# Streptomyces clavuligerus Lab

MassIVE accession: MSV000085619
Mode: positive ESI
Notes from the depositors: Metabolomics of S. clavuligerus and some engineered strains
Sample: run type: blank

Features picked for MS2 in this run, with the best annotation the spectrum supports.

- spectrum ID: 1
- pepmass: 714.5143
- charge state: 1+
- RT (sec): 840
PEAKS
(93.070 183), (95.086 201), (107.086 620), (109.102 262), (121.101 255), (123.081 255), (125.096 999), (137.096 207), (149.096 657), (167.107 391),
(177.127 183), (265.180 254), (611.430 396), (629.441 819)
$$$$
Main product ions: 629.441 C38H61O7+, 149.096 C10H13O+, 125.096 C8H13O+. Ion C39H72NO10+, likely [M+NH4]+ of C39H68O10; structure open.

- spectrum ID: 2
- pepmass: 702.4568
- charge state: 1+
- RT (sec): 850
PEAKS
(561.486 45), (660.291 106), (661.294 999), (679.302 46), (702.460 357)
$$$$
No confident match or formula.

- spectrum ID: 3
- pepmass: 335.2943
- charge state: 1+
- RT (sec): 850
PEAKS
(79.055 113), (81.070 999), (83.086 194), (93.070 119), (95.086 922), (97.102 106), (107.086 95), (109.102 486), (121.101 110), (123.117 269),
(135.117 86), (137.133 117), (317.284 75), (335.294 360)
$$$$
Assigned ions: 109.102 C8H13+, 95.086 C7H11+, 81.070 C6H9+. The ion is C22H39O2+.

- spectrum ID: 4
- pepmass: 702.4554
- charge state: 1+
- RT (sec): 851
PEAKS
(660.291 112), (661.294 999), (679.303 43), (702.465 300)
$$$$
No annotation.

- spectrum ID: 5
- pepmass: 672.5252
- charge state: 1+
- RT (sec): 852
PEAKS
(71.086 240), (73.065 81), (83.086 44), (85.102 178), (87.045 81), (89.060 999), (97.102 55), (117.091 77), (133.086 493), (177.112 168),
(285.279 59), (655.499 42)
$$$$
Ion C34H74NO11+, likely [M+NH4]+ of C34H70O11; structure open. Likely class: Organooxygen compounds.
Possible structures for C34H70O11 [M+NH4]+ (probability): CCCCCCCCCCCCCCOCCOCCOCCOCCOCCOCCOCCOCCOCCOCCO (50%) | something else (50%)

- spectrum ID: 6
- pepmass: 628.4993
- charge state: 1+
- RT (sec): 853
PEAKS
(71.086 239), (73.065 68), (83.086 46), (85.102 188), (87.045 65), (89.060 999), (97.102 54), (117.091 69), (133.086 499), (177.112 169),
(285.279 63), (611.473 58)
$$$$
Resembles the [M+NH4]+ spectrum of Polidocanol (CCCCCCCCCCCCOCCOCCOCCOCCOCCOCCOCCOCCOCCO, m/z 600.4681); the precursor differs by +C2H4. 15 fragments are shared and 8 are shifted. So [M+NH4]+ of C32H66O10. Reads as C2H4 more (chain two carbons longer, or two methyls).

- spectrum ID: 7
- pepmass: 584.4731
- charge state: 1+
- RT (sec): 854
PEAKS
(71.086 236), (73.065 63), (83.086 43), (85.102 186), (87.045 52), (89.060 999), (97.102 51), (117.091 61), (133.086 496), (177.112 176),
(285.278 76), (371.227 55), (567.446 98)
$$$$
Assigned ions: 567.446 C30H63O9+, 177.112 C8H17O4+, 133.086 C6H13O3+, 89.060 C4H9O2+, 85.102 C6H13+, 71.086 C5H11+. Level 3: related to the [M+NH4]+ ion of Polidocanol, CCCCCCCCCCCCOCCOCCOCCOCCOCCOCCOCCOCCOCCO, with -O (-15.9949 Da). 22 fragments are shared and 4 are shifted. Formula C30H62O9, [M+NH4]+. Reads as one oxygen fewer (a deoxy form). Treat the relationship as a lead only.

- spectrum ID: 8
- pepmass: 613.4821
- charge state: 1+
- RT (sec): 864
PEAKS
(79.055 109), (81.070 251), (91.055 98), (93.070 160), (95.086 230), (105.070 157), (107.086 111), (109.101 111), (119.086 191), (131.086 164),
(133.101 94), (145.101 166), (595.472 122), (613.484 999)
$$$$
Ion C39H65O5+, likely [M+H]+ of C39H64O5; structure open. Likely class: Glycerolipids.

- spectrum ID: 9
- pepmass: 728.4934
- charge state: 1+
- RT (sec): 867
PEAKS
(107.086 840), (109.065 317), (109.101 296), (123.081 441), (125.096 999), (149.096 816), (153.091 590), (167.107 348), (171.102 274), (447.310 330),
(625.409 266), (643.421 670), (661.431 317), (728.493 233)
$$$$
Fragments: 643.421 C38H59O8+, 153.091 C9H13O2+, 149.096 C10H13O+, 125.096 C8H13O+, 123.081 C8H11O+, 107.086 C8H11+. Ion C39H70NO11+, likely [M+NH4]+ of C39H66O11; structure open.
Possible structures for C39H66O11 [M+NH4]+ (probability): O-Demethylabierixin, CC(=CC(C)C(=O)O)CCC(O)CC1CC(O)C(C)C2(O1)OC(C)(C1CCC(C)(C3OC(C4OC(O)(CO)C(C)CC4C)CC3C)O1)CC2C (5%) | C=CCOC(=O)C(C)C(OC)C(C)C1OC2(CCC(C)(C3CCC(CC)(C4OC(C5OC(O)(CO)C(C)CC5C)CC4C)O3)O2)CC(O)C1C (4%) | CC1CC(C)C(O)(CO)OC1C1CC(C)C(C2(C)CCC(C3(C)CC(C)C4(OC(CC5CCC(C)C(C(C)C(=O)O)O5)CC(O)C4C)O3)O2)O1 (in silico) (3%) | something else (88%)

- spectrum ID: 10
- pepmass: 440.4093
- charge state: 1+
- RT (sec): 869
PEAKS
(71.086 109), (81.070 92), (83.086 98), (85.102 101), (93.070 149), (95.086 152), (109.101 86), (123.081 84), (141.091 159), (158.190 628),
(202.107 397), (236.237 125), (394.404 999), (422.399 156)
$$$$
Ion C27H54NO3+, likely [M+H]+ of C27H53NO3; structure open. Likely class: Fatty Acyls.

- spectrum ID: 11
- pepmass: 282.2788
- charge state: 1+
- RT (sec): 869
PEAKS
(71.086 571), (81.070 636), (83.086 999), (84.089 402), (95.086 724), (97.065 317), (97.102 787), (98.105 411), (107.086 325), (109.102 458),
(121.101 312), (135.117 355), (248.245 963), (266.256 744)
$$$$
The ion is C18H36NO+.

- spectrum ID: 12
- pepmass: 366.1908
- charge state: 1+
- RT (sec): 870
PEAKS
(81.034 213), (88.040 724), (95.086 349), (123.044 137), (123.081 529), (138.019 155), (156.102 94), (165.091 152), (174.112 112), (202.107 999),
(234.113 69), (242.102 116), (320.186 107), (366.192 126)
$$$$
Ion C19H28NO6+, likely [M+H]+ of C19H27NO6; structure open.
Possible structures for C19H27NO6 [M+H]+ (probability): Harzianic acid, CCCC=CC=CC(O)=C1C(=O)C(CC(O)(C(=O)O)C(C)C)N(C)C1=O (33%) | something else (67%)

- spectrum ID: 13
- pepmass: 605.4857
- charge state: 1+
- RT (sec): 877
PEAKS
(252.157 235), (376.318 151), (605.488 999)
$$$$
No annotation.

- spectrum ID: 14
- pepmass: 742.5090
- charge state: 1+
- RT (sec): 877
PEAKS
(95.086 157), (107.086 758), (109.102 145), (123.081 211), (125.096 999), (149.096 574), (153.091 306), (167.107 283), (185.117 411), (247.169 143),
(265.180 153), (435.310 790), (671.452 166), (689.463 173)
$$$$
Fragment formulas: 435.310 C26H43O5+, 149.096 C10H13O+, 125.096 C8H13O+, 107.086 C8H11+. [M+NH4]+ of C40H68O11: Nigericin, COC1CC(CC2CCC(C)C(C(C)C(=O)O)O2)OC2(OC(C)(C3CCC(C)(C4OC(C5OC(O)(CO)C(C)CC5C)CC4C)O3)CC2C)C1C, or an isomer much like it.
Possible structures for C40H68O11 [M+NH4]+ (probability): Nigericin, COC1CC(CC2CCC(C)C(C(C)C(=O)O)O2)OC2(OC(C)(C3CCC(C)(C4OC(C5OC(O)(CO)C(C)CC5C)CC4C)O3)CC2C)C1C (20%) | Abierixin, COC1CC(CC(O)CCC(C)C=C(C)C(=O)O)OC2(OC(C)(C3CCC(C)(C4OC(C5OC(O)(CO)C(C)CC5C)CC4C)O3)CC2C)C1C (6%) | COC(=O)C(C)C1OC(CC2CC(O)C(C)C3(O2)OC(C)(C2CCC(C)(C4OC(C5OC(O)(CO)C(C)CC5C)CC4C)O2)CC3C)CCC1C (in silico) (4%) | something else (70%)

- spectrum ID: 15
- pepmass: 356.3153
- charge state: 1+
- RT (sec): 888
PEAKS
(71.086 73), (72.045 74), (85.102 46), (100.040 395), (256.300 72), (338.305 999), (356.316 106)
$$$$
Fragments: 338.305 C21H40NO2+, 100.040 C4H6NO2+. The ion is C21H42NO3+.

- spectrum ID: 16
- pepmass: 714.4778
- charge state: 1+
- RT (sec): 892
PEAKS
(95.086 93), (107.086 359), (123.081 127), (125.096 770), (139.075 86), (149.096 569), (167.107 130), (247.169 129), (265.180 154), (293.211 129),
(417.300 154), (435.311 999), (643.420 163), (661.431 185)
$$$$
Fragments: 435.311 C26H43O5+, 125.096 C8H13O+. Ion C38H68NO11+, likely [M+NH4]+ of C38H64O11; structure open.

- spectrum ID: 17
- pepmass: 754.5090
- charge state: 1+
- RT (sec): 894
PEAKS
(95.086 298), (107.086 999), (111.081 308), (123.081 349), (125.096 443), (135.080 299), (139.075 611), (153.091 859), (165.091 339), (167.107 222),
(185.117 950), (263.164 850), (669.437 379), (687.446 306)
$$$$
Fragment formulas: 263.164 C16H23O3+, 185.117 C10H17O3+, 153.091 C9H13O2+, 107.086 C8H11+. Ion C41H72NO11+, likely [M+NH4]+ of C41H68O11; structure open.

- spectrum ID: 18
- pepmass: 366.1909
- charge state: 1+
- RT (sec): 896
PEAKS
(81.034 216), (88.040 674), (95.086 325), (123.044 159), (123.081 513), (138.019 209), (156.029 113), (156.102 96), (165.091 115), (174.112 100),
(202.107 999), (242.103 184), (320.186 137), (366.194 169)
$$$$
Ion C19H28NO6+, likely [M+H]+ of C19H27NO6; structure open.
Possible structures for C19H27NO6 [M+H]+ (probability): Harzianic acid, CCCC=CC=CC(O)=C1C(=O)C(CC(O)(C(=O)O)C(C)C)N(C)C1=O (33%) | something else (67%)

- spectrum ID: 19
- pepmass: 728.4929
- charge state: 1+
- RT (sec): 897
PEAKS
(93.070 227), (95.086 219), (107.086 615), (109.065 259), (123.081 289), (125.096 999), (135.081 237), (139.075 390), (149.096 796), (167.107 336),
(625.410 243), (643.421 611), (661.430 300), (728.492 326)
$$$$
Ion C39H70NO11+, likely [M+NH4]+ of C39H66O11; structure open.

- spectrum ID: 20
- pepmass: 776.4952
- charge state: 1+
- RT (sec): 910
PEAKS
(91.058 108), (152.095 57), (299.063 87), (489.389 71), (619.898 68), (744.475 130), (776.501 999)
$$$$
No confident match or formula.

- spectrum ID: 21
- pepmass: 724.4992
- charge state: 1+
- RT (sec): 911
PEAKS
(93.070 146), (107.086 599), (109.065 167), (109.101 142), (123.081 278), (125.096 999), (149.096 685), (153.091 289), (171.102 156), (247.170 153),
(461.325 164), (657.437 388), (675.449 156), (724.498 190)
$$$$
Main product ions: 657.437 C39H61O8+, 149.096 C10H13O+, 125.096 C8H13O+, 107.086 C8H11+. Ion C40H70NO10+, likely [M+NH4]+ of C40H66O10; structure open.
Possible structures for C40H66O10 [M+NH4]+ (probability): COC1CC(CC2CCC(C)C(C(C)C(=O)O)O2)OC2(OC(C)(C3CCC(C)(C4OC(C5OC(C=O)C(C)CC5C)CC4C)O3)CC2C)C1C (45%) | something else (55%)

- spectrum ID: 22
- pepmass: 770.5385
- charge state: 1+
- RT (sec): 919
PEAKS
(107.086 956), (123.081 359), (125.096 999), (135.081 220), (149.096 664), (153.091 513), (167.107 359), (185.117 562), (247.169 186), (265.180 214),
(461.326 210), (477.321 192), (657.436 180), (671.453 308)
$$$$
Ion C42H76NO11+, likely [M+NH4]+ of C42H72O11; structure open.

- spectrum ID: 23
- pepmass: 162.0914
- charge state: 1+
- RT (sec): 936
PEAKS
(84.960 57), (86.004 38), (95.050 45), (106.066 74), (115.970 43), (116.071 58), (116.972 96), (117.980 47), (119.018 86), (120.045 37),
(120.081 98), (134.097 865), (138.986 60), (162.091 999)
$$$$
The ion is C10H12NO+.

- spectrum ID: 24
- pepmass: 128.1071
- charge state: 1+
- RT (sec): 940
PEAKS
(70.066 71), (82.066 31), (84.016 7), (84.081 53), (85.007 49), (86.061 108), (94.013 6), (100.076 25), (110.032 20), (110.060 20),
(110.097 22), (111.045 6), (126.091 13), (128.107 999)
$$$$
The ion is C7H14NO+.

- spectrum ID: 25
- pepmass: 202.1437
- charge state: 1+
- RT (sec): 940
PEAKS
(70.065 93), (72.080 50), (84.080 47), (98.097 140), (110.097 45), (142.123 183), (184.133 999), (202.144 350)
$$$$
Assigned ions: 184.133 C10H18NO2+, 98.097 C6H12N+, 84.080 C5H10N+, 70.065 C4H8N+. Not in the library, but it fragments like swainsonine (OC1CN2CCCC(O)C2C1O) offset by +28.0313 = +C2H4. 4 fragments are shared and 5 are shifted. That gives C10H19NO3 ([M+H]+). The formula is firmer than the structure.

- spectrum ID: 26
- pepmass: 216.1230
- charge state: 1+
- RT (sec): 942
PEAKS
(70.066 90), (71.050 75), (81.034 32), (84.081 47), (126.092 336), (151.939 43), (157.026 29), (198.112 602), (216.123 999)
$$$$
The ion is C10H18NO4+.

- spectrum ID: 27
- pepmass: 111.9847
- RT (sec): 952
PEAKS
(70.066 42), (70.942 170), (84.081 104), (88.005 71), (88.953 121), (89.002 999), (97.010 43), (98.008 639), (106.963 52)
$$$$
Not annotated.

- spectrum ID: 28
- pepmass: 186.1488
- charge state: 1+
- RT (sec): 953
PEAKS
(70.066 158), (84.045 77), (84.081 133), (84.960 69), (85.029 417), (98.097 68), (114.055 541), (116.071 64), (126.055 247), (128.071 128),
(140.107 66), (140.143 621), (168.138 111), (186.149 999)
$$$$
Fragments: 140.143 C9H18N+, 114.055 C5H8NO2+. Ion C10H20NO2+, likely [M+H]+ of C10H19NO2; structure open.

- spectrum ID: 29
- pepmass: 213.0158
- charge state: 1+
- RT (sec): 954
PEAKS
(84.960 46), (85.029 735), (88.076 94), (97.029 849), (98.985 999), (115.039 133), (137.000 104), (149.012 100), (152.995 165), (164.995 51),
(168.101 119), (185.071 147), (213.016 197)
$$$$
The ion is C5H10O7P+.

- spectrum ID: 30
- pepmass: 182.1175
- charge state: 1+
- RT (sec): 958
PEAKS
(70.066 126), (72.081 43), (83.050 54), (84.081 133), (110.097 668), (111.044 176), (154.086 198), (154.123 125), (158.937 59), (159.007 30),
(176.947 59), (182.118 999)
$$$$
Ion C10H16NO2+, likely [M+H]+ of C10H15NO2; structure open.
Possible structures (probability): 2,5-dimethyl-4-(1-pyrrolidinyl)-3(2h)-furanone, CC1=C(N2CCCC2)C(=O)C(C)O1 as [M+H]+ (44%) | O=C(O)C(=O)CCCCN1CCCC1 as [M+H-H2O]+ (in silico) (4%) | something else (52%)
